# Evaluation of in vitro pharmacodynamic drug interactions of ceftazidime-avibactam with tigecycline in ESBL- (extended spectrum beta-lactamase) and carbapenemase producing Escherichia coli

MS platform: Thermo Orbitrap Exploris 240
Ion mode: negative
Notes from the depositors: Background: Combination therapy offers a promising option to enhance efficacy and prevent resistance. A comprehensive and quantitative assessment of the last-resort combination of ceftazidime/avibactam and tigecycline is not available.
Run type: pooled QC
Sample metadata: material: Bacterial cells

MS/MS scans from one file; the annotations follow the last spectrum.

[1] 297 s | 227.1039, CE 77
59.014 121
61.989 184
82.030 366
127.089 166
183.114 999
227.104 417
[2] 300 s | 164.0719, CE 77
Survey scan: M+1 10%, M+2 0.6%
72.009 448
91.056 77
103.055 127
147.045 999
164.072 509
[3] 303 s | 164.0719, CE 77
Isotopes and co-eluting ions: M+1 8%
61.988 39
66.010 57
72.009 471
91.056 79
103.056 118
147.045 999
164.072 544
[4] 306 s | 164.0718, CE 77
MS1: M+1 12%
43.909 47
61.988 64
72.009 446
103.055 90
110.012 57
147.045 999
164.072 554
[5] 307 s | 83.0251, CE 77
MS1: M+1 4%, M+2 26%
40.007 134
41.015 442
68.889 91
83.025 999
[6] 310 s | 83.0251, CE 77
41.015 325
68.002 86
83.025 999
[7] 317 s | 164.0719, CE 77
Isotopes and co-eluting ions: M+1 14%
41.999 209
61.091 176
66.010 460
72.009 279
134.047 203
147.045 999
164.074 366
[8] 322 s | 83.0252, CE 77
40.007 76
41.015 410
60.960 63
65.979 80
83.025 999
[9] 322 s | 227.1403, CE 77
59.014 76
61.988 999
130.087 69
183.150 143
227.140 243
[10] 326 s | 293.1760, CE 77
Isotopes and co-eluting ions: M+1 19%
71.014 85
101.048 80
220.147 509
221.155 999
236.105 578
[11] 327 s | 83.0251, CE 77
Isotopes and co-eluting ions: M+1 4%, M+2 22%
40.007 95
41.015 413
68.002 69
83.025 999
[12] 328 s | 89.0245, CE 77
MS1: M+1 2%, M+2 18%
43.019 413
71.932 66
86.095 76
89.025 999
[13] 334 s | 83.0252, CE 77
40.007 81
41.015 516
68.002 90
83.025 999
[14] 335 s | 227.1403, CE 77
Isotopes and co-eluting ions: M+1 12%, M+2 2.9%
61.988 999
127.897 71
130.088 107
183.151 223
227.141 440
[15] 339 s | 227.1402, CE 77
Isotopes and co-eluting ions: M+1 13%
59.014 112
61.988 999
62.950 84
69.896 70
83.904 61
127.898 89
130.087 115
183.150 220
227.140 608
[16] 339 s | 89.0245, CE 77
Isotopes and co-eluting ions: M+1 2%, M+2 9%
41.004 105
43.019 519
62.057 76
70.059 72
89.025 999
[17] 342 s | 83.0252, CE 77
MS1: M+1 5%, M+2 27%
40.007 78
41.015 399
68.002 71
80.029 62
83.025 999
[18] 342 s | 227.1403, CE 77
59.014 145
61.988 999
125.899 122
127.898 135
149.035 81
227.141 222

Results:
1 (227.1039): Composition C10H15N2O4-; not identified further. Likely class: Carboxylic acids and derivatives.
Peaks:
59.014 C2H3O2-
82.030 C4H4NO-
183.114 C9H15N2O2-
227.104 precursor
2 (164.0719): Phenylalanine, NC(Cc1ccccc1)C(=O)O; C9H11NO2, [M-H]-. No standard was run. Likely class: Carboxylic acids and derivatives.
Peaks:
72.009 C2H2NO2-
91.056 C7H7- (piece *Cc1ccccc1)
103.055 C8H7-
147.045 C9H7O2-
164.072 precursor
Possible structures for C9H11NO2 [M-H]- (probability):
Phenylalanine, NC(Cc1ccccc1)C(=O)O 0.97
not listed 0.03
3 (164.0719): Phenylalanine, NC(Cc1ccccc1)C(=O)O; C9H11NO2, [M-H]-. No standard was run. Likely class: Carboxylic acids and derivatives.
Peaks:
72.009 C2H2NO2-
91.056 C7H7- (piece *Cc1ccccc1)
103.056 C8H7-
147.045 C9H7O2-
164.072 precursor
Possible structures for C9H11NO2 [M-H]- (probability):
Phenylalanine, NC(Cc1ccccc1)C(=O)O 0.97
not listed 0.03
4 (164.0718): Phenylalanine, NC(Cc1ccccc1)C(=O)O; C9H11NO2, [M-H]-. No standard was run. Likely class: Carboxylic acids and derivatives.
Peaks:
72.009 C2H2NO2-
103.055 C8H7-
147.045 C9H7O2-
164.072 precursor
Possible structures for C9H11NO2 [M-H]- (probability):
Phenylalanine, NC(Cc1ccccc1)C(=O)O 0.96
not listed 0.04
5 (83.0251): Composition C3H3N2O-; not identified further.
Possible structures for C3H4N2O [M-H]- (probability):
1,3-Dihydroimidazol-2-one, O=c1[nH]cc[nH]1 0.28
Cyanoacetamide, N#CCC(N)=O 0.06
4H-1,3-oxazol-5-imine, N=C1CN=CO1 0.05
not listed 0.61
6 (83.0251): C3H3N2O-; most likely C3H4N2O as [M-H]-. No structure assigned.
Peaks:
68.002 C2N2O-•
83.025 precursor
Possible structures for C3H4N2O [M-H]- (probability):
N-cyanoacetamide, CC(=O)NC#N 0.39
not listed 0.61
7 (164.0719): Phenylalanine, NC(Cc1ccccc1)C(=O)O; C9H11NO2, [M-H]-. No standard was run. Likely class: Carboxylic acids and derivatives.
Peaks:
41.999 CNO-
72.009 C2H2NO2-
147.045 C9H7O2-
Possible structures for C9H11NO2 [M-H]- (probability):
Phenylalanine, NC(Cc1ccccc1)C(=O)O 0.93
not listed 0.07
8 (83.0252): C3H3N2O-; most likely C3H4N2O as [M-H]-. No structure assigned.
9 (227.1403): Composition C11H19N2O3-; not identified further. Likely class: Carboxylic acids and derivatives.
Peaks:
59.014 C2H3O2-
130.087 C6H12NO2-
183.150 C10H19N2O-
227.140 precursor
10 (293.1760): Composition C17H25O4-; not identified further.
Peaks:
71.014 C3H3O2-
220.147 C14H20O2-•
221.155 C14H21O2-
236.105 C13H16O4-•
11 (83.0251): C3H3N2O-; most likely C3H4N2O as [M-H]-. No structure assigned.
Peaks:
68.002 C2N2O-•
83.025 precursor
Possible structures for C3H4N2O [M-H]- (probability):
N-cyanoacetamide, CC(=O)NC#N 0.43
not listed 0.57
12 (89.0245): Composition C3H5O3-; not identified further. May be an in-source fragment.
Peaks:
43.019 C2H3O-
89.025 precursor
13 (83.0252): C3H3N2O-; most likely C3H4N2O as [M-H]-. No structure assigned.
Peaks:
68.002 C2N2O-•
83.025 precursor
Possible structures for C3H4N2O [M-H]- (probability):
N-cyanoacetamide, CC(=O)NC#N 0.43
not listed 0.57
14 (227.1403): Composition C11H19N2O3-; not identified further. Likely class: Carboxylic acids and derivatives.
Peaks:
130.088 C6H12NO2-
183.151 C10H19N2O-
227.141 precursor
15 (227.1402): Composition C11H19N2O3-; not identified further. Likely class: Carboxylic acids and derivatives.
Peaks:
59.014 C2H3O2-
130.087 C6H12NO2-
183.150 C10H19N2O-
227.140 precursor
16 (89.0245): Composition C3H5O3-; not identified further.
Peaks:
41.004 C2HO-
43.019 C2H3O-
89.025 precursor
17 (83.0252): C3H3N2O-; most likely C3H4N2O as [M-H]-. No structure assigned.
Peaks:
68.002 C2N2O-•
83.025 precursor
Possible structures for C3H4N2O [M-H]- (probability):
N-cyanoacetamide, CC(=O)NC#N 0.43
not listed 0.57
18 (227.1403): Composition C11H19N2O3-; not identified further.
Peaks:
59.014 C2H3O2-
227.141 precursor
